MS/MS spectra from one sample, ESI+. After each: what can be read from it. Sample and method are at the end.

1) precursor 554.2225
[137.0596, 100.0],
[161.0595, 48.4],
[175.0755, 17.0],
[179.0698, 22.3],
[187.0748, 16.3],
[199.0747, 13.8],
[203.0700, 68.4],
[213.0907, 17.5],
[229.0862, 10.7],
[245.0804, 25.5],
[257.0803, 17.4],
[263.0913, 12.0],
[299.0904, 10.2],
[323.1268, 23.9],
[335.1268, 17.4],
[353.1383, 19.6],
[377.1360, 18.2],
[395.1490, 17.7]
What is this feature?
C26H36NO12+; most likely C26H32O12 as [M+NH4]+. No structure assigned.
Fragment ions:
m/z 395.1490 C23H23O6+ (loss of C3H13NO6)
m/z 263.0913 C14H15O5+
m/z 257.0803 C15H13O4+
m/z 245.0804 C14H13O4+
m/z 229.0862 C14H13O3+
m/z 213.0907 C14H13O2+
m/z 203.0700 C12H11O3+
m/z 199.0747 C13H11O2+
m/z 187.0748 C12H11O2+
m/z 179.0698 C10H11O3+
m/z 175.0755 C11H11O2+
m/z 161.0595 C10H9O2+
m/z 137.0596 C8H9O2+

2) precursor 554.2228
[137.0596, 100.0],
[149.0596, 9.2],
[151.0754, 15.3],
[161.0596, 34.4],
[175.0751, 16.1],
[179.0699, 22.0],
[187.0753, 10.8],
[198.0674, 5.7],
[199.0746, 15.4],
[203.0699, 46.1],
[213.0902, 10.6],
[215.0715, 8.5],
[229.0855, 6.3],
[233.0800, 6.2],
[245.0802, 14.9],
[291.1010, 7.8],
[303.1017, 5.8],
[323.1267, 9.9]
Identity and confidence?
C26H36NO12+; most likely C26H32O12 as [M+NH4]+. No structure assigned.
Fragment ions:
m/z 303.1017 C20H15O3+
m/z 291.1010 C19H15O3+
m/z 245.0802 C14H13O4+
m/z 233.0800 C13H13O4+
m/z 229.0855 C14H13O3+
m/z 213.0902 C14H13O2+
m/z 203.0699 C12H11O3+
m/z 199.0746 C13H11O2+
m/z 187.0753 C12H11O2+
m/z 179.0699 C10H11O3+
m/z 175.0751 C11H11O2+
m/z 161.0596 C10H9O2+
m/z 151.0754 C9H11O2+
m/z 149.0596 C9H9O2+
m/z 137.0596 C8H9O2+

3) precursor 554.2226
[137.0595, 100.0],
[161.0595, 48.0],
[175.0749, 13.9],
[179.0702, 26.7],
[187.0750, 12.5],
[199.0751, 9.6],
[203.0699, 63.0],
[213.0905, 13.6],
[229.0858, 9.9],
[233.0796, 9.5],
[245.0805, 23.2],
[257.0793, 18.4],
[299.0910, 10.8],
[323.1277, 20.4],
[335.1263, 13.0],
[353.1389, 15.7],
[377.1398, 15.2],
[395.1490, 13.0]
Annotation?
C26H36NO12+; most likely C26H32O12 as [M+NH4]+. No structure assigned.
Fragment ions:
m/z 395.1490 C23H23O6+ (loss of C3H13NO6)
m/z 299.0910 C17H15O5+
m/z 245.0805 C14H13O4+
m/z 229.0858 C14H13O3+
m/z 213.0905 C14H13O2+
m/z 203.0699 C12H11O3+
m/z 199.0751 C13H11O2+
m/z 187.0750 C12H11O2+
m/z 179.0702 C10H11O3+
m/z 175.0749 C11H11O2+
m/z 161.0595 C10H9O2+
m/z 137.0595 C8H9O2+

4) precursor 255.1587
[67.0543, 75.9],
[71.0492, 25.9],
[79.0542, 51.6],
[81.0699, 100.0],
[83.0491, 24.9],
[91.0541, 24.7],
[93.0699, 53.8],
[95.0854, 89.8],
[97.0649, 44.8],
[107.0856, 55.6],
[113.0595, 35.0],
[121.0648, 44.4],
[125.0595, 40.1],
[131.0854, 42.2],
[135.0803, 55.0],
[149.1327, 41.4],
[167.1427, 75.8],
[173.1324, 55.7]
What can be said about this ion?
The ion is C14H23O4+.
Fragment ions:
m/z 173.1324 C13H17+ (loss of CH6O4)
m/z 167.1427 C11H19O+ (loss of C3H4O3)
m/z 149.1327 C11H17+ (loss of C3H6O4)
m/z 135.0803 C9H11O+ (loss of C5H12O3)
m/z 131.0854 C10H11+ (loss of C4H12O4)
m/z 125.0595 C7H9O2+ (loss of C7H14O2)
m/z 121.0648 C8H9O+ (loss of C6H14O3)
m/z 113.0595 C6H9O2+ (loss of C8H14O2)
m/z 107.0856 C8H11+ (loss of C6H12O4)
m/z 97.0649 C6H9O+ (loss of C8H14O3)
m/z 95.0854 C7H11+ (loss of C7H12O4)
m/z 93.0699 C7H9+ (loss of C7H14O4)
m/z 91.0541 C7H7+ (loss of C7H16O4)
m/z 83.0491 C5H7O+ (loss of C9H16O3)
m/z 81.0699 C6H9+ (loss of C8H14O4)
m/z 79.0542 C6H7+ (loss of C8H16O4)
m/z 71.0492 C4H7O+ (loss of C10H16O3)
m/z 67.0543 C5H7+ (loss of C9H16O4)

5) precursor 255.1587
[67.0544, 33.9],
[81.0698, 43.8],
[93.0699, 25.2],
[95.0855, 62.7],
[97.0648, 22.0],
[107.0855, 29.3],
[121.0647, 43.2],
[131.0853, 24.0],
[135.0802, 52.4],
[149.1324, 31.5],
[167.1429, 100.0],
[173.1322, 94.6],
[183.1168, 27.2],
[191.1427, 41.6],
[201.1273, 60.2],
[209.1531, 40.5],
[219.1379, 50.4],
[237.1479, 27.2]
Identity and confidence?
The ion is C14H23O4+.
Fragment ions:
m/z 237.1479 C14H21O3+ (loss of H2O)
m/z 219.1379 C14H19O2+ (loss of 2 H2O)
m/z 209.1531 C13H21O2+ (loss of CH2O2)
m/z 201.1273 C14H17O+ (loss of 3 H2O)
m/z 191.1427 C13H19O+ (loss of CH2O2 + H2O)
m/z 183.1168 C14H15+ (loss of H8O4)
m/z 173.1322 C13H17+ (loss of CH6O4)
m/z 167.1429 C11H19O+ (loss of C3H4O3)
m/z 149.1324 C11H17+ (loss of C3H6O4)
m/z 135.0802 C9H11O+ (loss of C5H12O3)
m/z 131.0853 C10H11+ (loss of C4H12O4)
m/z 121.0647 C8H9O+ (loss of C6H14O3)
m/z 107.0855 C8H11+ (loss of C6H12O4)
m/z 97.0648 C6H9O+ (loss of C8H14O3)
m/z 95.0855 C7H11+ (loss of C7H12O4)
m/z 93.0699 C7H9+ (loss of C7H14O4)
m/z 81.0698 C6H9+ (loss of C8H14O4)
m/z 67.0544 C5H7+ (loss of C9H16O4)

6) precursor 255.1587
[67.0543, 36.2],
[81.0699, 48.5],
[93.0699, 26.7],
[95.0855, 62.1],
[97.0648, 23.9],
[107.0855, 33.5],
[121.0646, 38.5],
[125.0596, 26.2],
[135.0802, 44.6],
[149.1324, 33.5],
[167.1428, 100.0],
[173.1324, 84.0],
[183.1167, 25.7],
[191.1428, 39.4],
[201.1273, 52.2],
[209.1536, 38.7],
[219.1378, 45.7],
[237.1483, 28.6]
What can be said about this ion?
The ion is C14H23O4+. Possibly formed in the source.
Fragment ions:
m/z 237.1483 C14H21O3+ (loss of H2O)
m/z 219.1378 C14H19O2+ (loss of 2 H2O)
m/z 209.1536 C13H21O2+ (loss of CH2O2)
m/z 201.1273 C14H17O+ (loss of 3 H2O)
m/z 191.1428 C13H19O+ (loss of CH2O2 + H2O)
m/z 183.1167 C14H15+ (loss of H8O4)
m/z 173.1324 C13H17+ (loss of CH6O4)
m/z 167.1428 C11H19O+ (loss of C3H4O3)
m/z 149.1324 C11H17+ (loss of C3H6O4)
m/z 135.0802 C9H11O+ (loss of C5H12O3)
m/z 125.0596 C7H9O2+ (loss of C7H14O2)
m/z 121.0646 C8H9O+ (loss of C6H14O3)
m/z 107.0855 C8H11+ (loss of C6H12O4)
m/z 97.0648 C6H9O+ (loss of C8H14O3)
m/z 95.0855 C7H11+ (loss of C7H12O4)
m/z 93.0699 C7H9+ (loss of C7H14O4)
m/z 81.0699 C6H9+ (loss of C8H14O4)
m/z 67.0543 C5H7+ (loss of C9H16O4)

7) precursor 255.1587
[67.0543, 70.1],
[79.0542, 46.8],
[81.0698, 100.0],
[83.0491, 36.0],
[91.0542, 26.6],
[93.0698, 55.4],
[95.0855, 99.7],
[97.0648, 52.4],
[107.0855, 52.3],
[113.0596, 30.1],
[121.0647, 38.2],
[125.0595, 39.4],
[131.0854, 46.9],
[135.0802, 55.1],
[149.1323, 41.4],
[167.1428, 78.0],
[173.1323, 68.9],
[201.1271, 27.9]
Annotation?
The ion is C14H23O4+. Possibly formed in the source.
Fragment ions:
m/z 201.1271 C14H17O+ (loss of 3 H2O)
m/z 173.1323 C13H17+ (loss of CH6O4)
m/z 167.1428 C11H19O+ (loss of C3H4O3)
m/z 149.1323 C11H17+ (loss of C3H6O4)
m/z 135.0802 C9H11O+ (loss of C5H12O3)
m/z 131.0854 C10H11+ (loss of C4H12O4)
m/z 125.0595 C7H9O2+ (loss of C7H14O2)
m/z 121.0647 C8H9O+ (loss of C6H14O3)
m/z 113.0596 C6H9O2+ (loss of C8H14O2)
m/z 107.0855 C8H11+ (loss of C6H12O4)
m/z 97.0648 C6H9O+ (loss of C8H14O3)
m/z 95.0855 C7H11+ (loss of C7H12O4)
m/z 93.0698 C7H9+ (loss of C7H14O4)
m/z 91.0542 C7H7+ (loss of C7H16O4)
m/z 83.0491 C5H7O+ (loss of C9H16O3)
m/z 81.0698 C6H9+ (loss of C8H14O4)
m/z 79.0542 C6H7+ (loss of C8H16O4)
m/z 67.0543 C5H7+ (loss of C9H16O4)

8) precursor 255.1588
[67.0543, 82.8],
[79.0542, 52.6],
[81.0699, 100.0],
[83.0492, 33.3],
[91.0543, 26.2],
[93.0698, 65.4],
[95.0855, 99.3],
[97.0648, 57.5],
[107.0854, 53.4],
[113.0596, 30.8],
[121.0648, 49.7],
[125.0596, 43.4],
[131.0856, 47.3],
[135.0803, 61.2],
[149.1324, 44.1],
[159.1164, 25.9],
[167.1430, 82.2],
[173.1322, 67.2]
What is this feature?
The ion is C14H23O4+. Possibly formed in the source.
Fragment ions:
m/z 173.1322 C13H17+ (loss of CH6O4)
m/z 167.1430 C11H19O+ (loss of C3H4O3)
m/z 159.1164 C12H15+ (loss of C2H8O4)
m/z 149.1324 C11H17+ (loss of C3H6O4)
m/z 135.0803 C9H11O+ (loss of C5H12O3)
m/z 131.0856 C10H11+ (loss of C4H12O4)
m/z 125.0596 C7H9O2+ (loss of C7H14O2)
m/z 121.0648 C8H9O+ (loss of C6H14O3)
m/z 113.0596 C6H9O2+ (loss of C8H14O2)
m/z 107.0854 C8H11+ (loss of C6H12O4)
m/z 97.0648 C6H9O+ (loss of C8H14O3)
m/z 95.0855 C7H11+ (loss of C7H12O4)
m/z 93.0698 C7H9+ (loss of C7H14O4)
m/z 91.0543 C7H7+ (loss of C7H16O4)
m/z 83.0492 C5H7O+ (loss of C9H16O3)
m/z 81.0699 C6H9+ (loss of C8H14O4)
m/z 79.0542 C6H7+ (loss of C8H16O4)
m/z 67.0543 C5H7+ (loss of C9H16O4)

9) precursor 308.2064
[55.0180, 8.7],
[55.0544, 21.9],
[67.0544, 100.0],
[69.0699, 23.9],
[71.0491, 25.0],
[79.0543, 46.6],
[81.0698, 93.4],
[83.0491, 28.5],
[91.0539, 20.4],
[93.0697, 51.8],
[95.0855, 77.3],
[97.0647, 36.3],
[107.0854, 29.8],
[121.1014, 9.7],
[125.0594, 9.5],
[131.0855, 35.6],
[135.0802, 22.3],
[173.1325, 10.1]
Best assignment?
C14H30NO6+; most likely C14H26O6 as [M+NH4]+. No structure assigned.
Fragment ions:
m/z 173.1325 C13H17+ (loss of CH13NO6)
m/z 135.0802 C9H11O+ (loss of C5H19NO5)
m/z 131.0855 C10H11+ (loss of C4H19NO6)
m/z 125.0594 C7H9O2+ (loss of C7H21NO4)
m/z 121.1014 C9H13+ (loss of C5H17NO6)
m/z 107.0854 C8H11+
m/z 97.0647 C6H9O+
m/z 95.0855 C7H11+
m/z 93.0697 C7H9+
m/z 91.0539 C7H7+
m/z 83.0491 C5H7O+
m/z 81.0698 C6H9+
m/z 79.0543 C6H7+
m/z 71.0491 C4H7O+
m/z 69.0699 C5H9+
m/z 67.0544 C5H7+
m/z 55.0544 C4H7+
m/z 55.0180 C3H3O+

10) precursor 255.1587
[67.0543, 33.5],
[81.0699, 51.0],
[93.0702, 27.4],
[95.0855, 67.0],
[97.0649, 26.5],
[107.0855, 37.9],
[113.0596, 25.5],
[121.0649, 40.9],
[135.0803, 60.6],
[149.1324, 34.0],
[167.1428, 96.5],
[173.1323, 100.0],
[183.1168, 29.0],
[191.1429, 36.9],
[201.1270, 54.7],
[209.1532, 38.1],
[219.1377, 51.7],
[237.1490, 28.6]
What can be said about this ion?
The ion is C14H23O4+. Possibly formed in the source.
Fragment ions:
m/z 237.1490 C14H21O3+ (loss of H2O)
m/z 219.1377 C14H19O2+ (loss of 2 H2O)
m/z 209.1532 C13H21O2+ (loss of CH2O2)
m/z 201.1270 C14H17O+ (loss of 3 H2O)
m/z 191.1429 C13H19O+ (loss of CH2O2 + H2O)
m/z 183.1168 C14H15+ (loss of H8O4)
m/z 173.1323 C13H17+ (loss of CH6O4)
m/z 167.1428 C11H19O+ (loss of C3H4O3)
m/z 149.1324 C11H17+ (loss of C3H6O4)
m/z 135.0803 C9H11O+ (loss of C5H12O3)
m/z 121.0649 C8H9O+ (loss of C6H14O3)
m/z 113.0596 C6H9O2+ (loss of C8H14O2)
m/z 107.0855 C8H11+ (loss of C6H12O4)
m/z 97.0649 C6H9O+ (loss of C8H14O3)
m/z 95.0855 C7H11+ (loss of C7H12O4)
m/z 93.0702 C7H9+ (loss of C7H14O4)
m/z 81.0699 C6H9+ (loss of C8H14O4)
m/z 67.0543 C5H7+ (loss of C9H16O4)

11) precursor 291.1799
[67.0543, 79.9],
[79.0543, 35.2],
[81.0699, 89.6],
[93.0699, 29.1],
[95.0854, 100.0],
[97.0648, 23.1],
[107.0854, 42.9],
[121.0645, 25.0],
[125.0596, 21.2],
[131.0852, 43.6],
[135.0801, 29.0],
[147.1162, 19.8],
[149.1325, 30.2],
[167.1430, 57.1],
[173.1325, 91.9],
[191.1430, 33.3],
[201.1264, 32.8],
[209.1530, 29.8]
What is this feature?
C14H27O6+; most likely C14H26O6 as [M+H]+. No structure assigned.
Fragment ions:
m/z 209.1530 C13H21O2+ (loss of CH6O4)
m/z 191.1430 C13H19O+ (loss of CH8O5)
m/z 173.1325 C13H17+ (loss of CH10O6)
m/z 167.1430 C11H19O+ (loss of C3H8O5)
m/z 149.1325 C11H17+ (loss of C3H10O6)
m/z 147.1162 C11H15+ (loss of C3H12O6)
m/z 135.0801 C9H11O+ (loss of C5H16O5)
m/z 131.0852 C10H11+ (loss of C4H16O6)
m/z 125.0596 C7H9O2+ (loss of C7H18O4)
m/z 121.0645 C8H9O+ (loss of C6H18O5)
m/z 107.0854 C8H11+ (loss of C6H16O6)
m/z 97.0648 C6H9O+ (loss of C8H18O5)
m/z 95.0854 C7H11+ (loss of C7H16O6)
m/z 93.0699 C7H9+ (loss of C7H18O6)
m/z 81.0699 C6H9+
m/z 79.0543 C6H7+
m/z 67.0543 C5H7+

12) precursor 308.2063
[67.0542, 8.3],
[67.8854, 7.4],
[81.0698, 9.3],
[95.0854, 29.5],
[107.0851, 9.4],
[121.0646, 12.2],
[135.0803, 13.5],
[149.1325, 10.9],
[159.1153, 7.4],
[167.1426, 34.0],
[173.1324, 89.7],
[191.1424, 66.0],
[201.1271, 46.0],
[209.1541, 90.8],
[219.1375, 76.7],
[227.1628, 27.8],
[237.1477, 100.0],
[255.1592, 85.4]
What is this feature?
C14H30NO6+; most likely C14H26O6 as [M+NH4]+. No structure assigned.
Fragment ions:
m/z 255.1592 C14H23O4+ (loss of 2 H2O + NH3)
m/z 237.1477 C14H21O3+ (loss of H9NO3)
m/z 219.1375 C14H19O2+ (loss of H11NO4)
m/z 209.1541 C13H21O2+ (loss of CH9NO4)
m/z 191.1424 C13H19O+ (loss of CH11NO5)
m/z 173.1324 C13H17+ (loss of CH13NO6)
m/z 167.1426 C11H19O+ (loss of C3H11NO5)
m/z 149.1325 C11H17+ (loss of C3H13NO6)
m/z 135.0803 C9H11O+ (loss of C5H19NO5)
m/z 121.0646 C8H9O+ (loss of C6H21NO5)
m/z 107.0851 C8H11+
m/z 95.0854 C7H11+
m/z 81.0698 C6H9+
m/z 67.0542 C5H7+

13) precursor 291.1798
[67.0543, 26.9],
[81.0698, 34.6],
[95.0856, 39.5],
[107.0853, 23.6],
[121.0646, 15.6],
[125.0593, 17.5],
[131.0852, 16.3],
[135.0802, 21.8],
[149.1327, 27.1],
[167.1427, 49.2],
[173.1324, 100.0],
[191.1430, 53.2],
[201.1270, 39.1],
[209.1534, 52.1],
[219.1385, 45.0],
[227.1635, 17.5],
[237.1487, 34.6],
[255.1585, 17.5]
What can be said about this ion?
C14H27O6+; most likely C14H26O6 as [M+H]+. No structure assigned.
Fragment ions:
m/z 255.1585 C14H23O4+ (loss of 2 H2O)
m/z 237.1487 C14H21O3+ (loss of 3 H2O)
m/z 227.1635 C13H23O3+ (loss of CH2O2 + H2O)
m/z 219.1385 C14H19O2+ (loss of H8O4)
m/z 209.1534 C13H21O2+ (loss of CH6O4)
m/z 201.1270 C14H17O+ (loss of H10O5)
m/z 191.1430 C13H19O+ (loss of CH8O5)
m/z 173.1324 C13H17+ (loss of CH10O6)
m/z 167.1427 C11H19O+ (loss of C3H8O5)
m/z 149.1327 C11H17+ (loss of C3H10O6)
m/z 135.0802 C9H11O+ (loss of C5H16O5)
m/z 131.0852 C10H11+ (loss of C4H16O6)
m/z 125.0593 C7H9O2+ (loss of C7H18O4)
m/z 121.0646 C8H9O+ (loss of C6H18O5)
m/z 107.0853 C8H11+ (loss of C6H16O6)
m/z 95.0856 C7H11+ (loss of C7H16O6)
m/z 81.0698 C6H9+
m/z 67.0543 C5H7+

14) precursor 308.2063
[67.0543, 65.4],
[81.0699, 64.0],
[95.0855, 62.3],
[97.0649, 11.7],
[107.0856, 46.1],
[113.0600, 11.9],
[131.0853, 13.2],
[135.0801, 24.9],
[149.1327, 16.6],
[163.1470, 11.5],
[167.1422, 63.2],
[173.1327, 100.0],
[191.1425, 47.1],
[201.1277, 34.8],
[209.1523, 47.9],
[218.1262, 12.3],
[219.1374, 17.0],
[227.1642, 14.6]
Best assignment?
C14H30NO6+; most likely C14H26O6 as [M+NH4]+. No structure assigned.
Fragment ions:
m/z 227.1642 C13H23O3+ (loss of CH7NO3)
m/z 219.1374 C14H19O2+ (loss of H11NO4)
m/z 191.1425 C13H19O+ (loss of CH11NO5)
m/z 173.1327 C13H17+ (loss of CH13NO6)
m/z 167.1422 C11H19O+ (loss of C3H11NO5)
m/z 149.1327 C11H17+ (loss of C3H13NO6)
m/z 135.0801 C9H11O+ (loss of C5H19NO5)
m/z 131.0853 C10H11+ (loss of C4H19NO6)
m/z 113.0600 C6H9O2+ (loss of C8H21NO4)
m/z 107.0856 C8H11+
m/z 97.0649 C6H9O+
m/z 95.0855 C7H11+
m/z 81.0699 C6H9+
m/z 67.0543 C5H7+

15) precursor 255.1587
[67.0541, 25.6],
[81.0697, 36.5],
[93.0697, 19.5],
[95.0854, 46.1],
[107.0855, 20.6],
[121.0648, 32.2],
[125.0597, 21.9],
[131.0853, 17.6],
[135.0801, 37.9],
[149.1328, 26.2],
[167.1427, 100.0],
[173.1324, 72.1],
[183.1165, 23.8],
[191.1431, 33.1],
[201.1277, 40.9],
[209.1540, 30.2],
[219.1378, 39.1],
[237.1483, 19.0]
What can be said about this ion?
The ion is C14H23O4+. Possibly formed in the source.
Fragment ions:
m/z 237.1483 C14H21O3+ (loss of H2O)
m/z 219.1378 C14H19O2+ (loss of 2 H2O)
m/z 209.1540 C13H21O2+ (loss of CH2O2)
m/z 201.1277 C14H17O+ (loss of 3 H2O)
m/z 191.1431 C13H19O+ (loss of CH2O2 + H2O)
m/z 183.1165 C14H15+ (loss of H8O4)
m/z 173.1324 C13H17+ (loss of CH6O4)
m/z 167.1427 C11H19O+ (loss of C3H4O3)
m/z 149.1328 C11H17+ (loss of C3H6O4)
m/z 135.0801 C9H11O+ (loss of C5H12O3)
m/z 131.0853 C10H11+ (loss of C4H12O4)
m/z 125.0597 C7H9O2+ (loss of C7H14O2)
m/z 121.0648 C8H9O+ (loss of C6H14O3)
m/z 107.0855 C8H11+ (loss of C6H12O4)
m/z 95.0854 C7H11+ (loss of C7H12O4)
m/z 93.0697 C7H9+ (loss of C7H14O4)
m/z 81.0697 C6H9+ (loss of C8H14O4)
m/z 67.0541 C5H7+ (loss of C9H16O4)

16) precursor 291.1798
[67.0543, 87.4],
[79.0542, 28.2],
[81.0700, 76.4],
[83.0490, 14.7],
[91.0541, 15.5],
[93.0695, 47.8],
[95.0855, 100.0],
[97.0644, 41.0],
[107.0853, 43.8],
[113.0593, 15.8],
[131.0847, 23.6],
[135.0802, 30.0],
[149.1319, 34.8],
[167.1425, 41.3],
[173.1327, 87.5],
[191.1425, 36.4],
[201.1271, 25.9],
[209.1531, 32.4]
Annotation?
C14H27O6+; most likely C14H26O6 as [M+H]+. No structure assigned.
Fragment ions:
m/z 209.1531 C13H21O2+ (loss of CH6O4)
m/z 201.1271 C14H17O+ (loss of H10O5)
m/z 191.1425 C13H19O+ (loss of CH8O5)
m/z 173.1327 C13H17+ (loss of CH10O6)
m/z 167.1425 C11H19O+ (loss of C3H8O5)
m/z 149.1319 C11H17+ (loss of C3H10O6)
m/z 135.0802 C9H11O+ (loss of C5H16O5)
m/z 131.0847 C10H11+ (loss of C4H16O6)
m/z 113.0593 C6H9O2+ (loss of C8H18O4)
m/z 107.0853 C8H11+ (loss of C6H16O6)
m/z 97.0644 C6H9O+ (loss of C8H18O5)
m/z 95.0855 C7H11+ (loss of C7H16O6)
m/z 93.0695 C7H9+ (loss of C7H18O6)
m/z 91.0541 C7H7+
m/z 83.0490 C5H7O+
m/z 81.0700 C6H9+
m/z 79.0542 C6H7+
m/z 67.0543 C5H7+

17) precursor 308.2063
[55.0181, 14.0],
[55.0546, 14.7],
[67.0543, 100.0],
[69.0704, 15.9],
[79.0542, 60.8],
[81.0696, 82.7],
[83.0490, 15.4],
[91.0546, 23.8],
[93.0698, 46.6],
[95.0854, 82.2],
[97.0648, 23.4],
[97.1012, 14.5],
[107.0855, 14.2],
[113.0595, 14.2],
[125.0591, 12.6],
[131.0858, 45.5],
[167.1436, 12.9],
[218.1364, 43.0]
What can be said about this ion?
C14H30NO6+; most likely C14H26O6 as [M+NH4]+. No structure assigned.
Fragment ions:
m/z 167.1436 C11H19O+ (loss of C3H11NO5)
m/z 131.0858 C10H11+ (loss of C4H19NO6)
m/z 125.0591 C7H9O2+ (loss of C7H21NO4)
m/z 113.0595 C6H9O2+ (loss of C8H21NO4)
m/z 107.0855 C8H11+
m/z 97.1012 C7H13+
m/z 97.0648 C6H9O+
m/z 95.0854 C7H11+
m/z 93.0698 C7H9+
m/z 91.0546 C7H7+
m/z 83.0490 C5H7O+
m/z 81.0696 C6H9+
m/z 79.0542 C6H7+
m/z 69.0704 C5H9+
m/z 67.0543 C5H7+
m/z 55.0546 C4H7+
m/z 55.0181 C3H3O+

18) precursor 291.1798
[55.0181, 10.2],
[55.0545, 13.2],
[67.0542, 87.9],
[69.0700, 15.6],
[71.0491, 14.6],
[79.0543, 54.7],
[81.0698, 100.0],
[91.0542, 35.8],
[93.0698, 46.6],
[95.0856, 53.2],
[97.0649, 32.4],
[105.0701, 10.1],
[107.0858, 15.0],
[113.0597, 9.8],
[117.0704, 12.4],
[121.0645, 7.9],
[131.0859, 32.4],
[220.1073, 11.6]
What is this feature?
C14H27O6+; most likely C14H26O6 as [M+H]+. No structure assigned.
Fragment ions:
m/z 131.0859 C10H11+ (loss of C4H16O6)
m/z 121.0645 C8H9O+ (loss of C6H18O5)
m/z 117.0704 C9H9+ (loss of C5H18O6)
m/z 113.0597 C6H9O2+ (loss of C8H18O4)
m/z 107.0858 C8H11+ (loss of C6H16O6)
m/z 105.0701 C8H9+ (loss of C6H18O6)
m/z 97.0649 C6H9O+ (loss of C8H18O5)
m/z 95.0856 C7H11+ (loss of C7H16O6)
m/z 93.0698 C7H9+ (loss of C7H18O6)
m/z 91.0542 C7H7+
m/z 81.0698 C6H9+
m/z 79.0543 C6H7+
m/z 71.0491 C4H7O+
m/z 69.0700 C5H9+
m/z 67.0542 C5H7+
m/z 55.0545 C4H7+
m/z 55.0181 C3H3O+

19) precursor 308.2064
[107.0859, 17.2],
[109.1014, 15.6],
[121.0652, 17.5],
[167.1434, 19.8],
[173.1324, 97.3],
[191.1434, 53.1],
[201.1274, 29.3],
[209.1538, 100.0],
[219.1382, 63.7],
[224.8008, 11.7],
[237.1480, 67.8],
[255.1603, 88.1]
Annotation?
C14H30NO6+; most likely C14H26O6 as [M+NH4]+. No structure assigned.
Fragment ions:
m/z 237.1480 C14H21O3+ (loss of H9NO3)
m/z 219.1382 C14H19O2+ (loss of H11NO4)
m/z 209.1538 C13H21O2+ (loss of CH9NO4)
m/z 191.1434 C13H19O+ (loss of CH11NO5)
m/z 173.1324 C13H17+ (loss of CH13NO6)
m/z 167.1434 C11H19O+ (loss of C3H11NO5)
m/z 121.0652 C8H9O+ (loss of C6H21NO5)
m/z 109.1014 C8H13+ (loss of C6H17NO6)
m/z 107.0859 C8H11+

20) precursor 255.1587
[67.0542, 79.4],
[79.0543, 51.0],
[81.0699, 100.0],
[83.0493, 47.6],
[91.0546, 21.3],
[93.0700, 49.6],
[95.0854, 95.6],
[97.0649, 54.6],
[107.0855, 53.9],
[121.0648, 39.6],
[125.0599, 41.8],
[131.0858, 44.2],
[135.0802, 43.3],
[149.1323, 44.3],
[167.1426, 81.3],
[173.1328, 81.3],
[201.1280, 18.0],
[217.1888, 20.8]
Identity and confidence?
The ion is C14H23O4+. Possibly formed in the source.
Fragment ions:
m/z 201.1280 C14H17O+ (loss of 3 H2O)
m/z 173.1328 C13H17+ (loss of CH6O4)
m/z 167.1426 C11H19O+ (loss of C3H4O3)
m/z 149.1323 C11H17+ (loss of C3H6O4)
m/z 135.0802 C9H11O+ (loss of C5H12O3)
m/z 131.0858 C10H11+ (loss of C4H12O4)
m/z 125.0599 C7H9O2+ (loss of C7H14O2)
m/z 121.0648 C8H9O+ (loss of C6H14O3)
m/z 107.0855 C8H11+ (loss of C6H12O4)
m/z 97.0649 C6H9O+ (loss of C8H14O3)
m/z 95.0854 C7H11+ (loss of C7H12O4)
m/z 93.0700 C7H9+ (loss of C7H14O4)
m/z 91.0546 C7H7+ (loss of C7H16O4)
m/z 83.0493 C5H7O+ (loss of C9H16O3)
m/z 81.0699 C6H9+ (loss of C8H14O4)
m/z 79.0543 C6H7+ (loss of C8H16O4)
m/z 67.0542 C5H7+ (loss of C9H16O4)
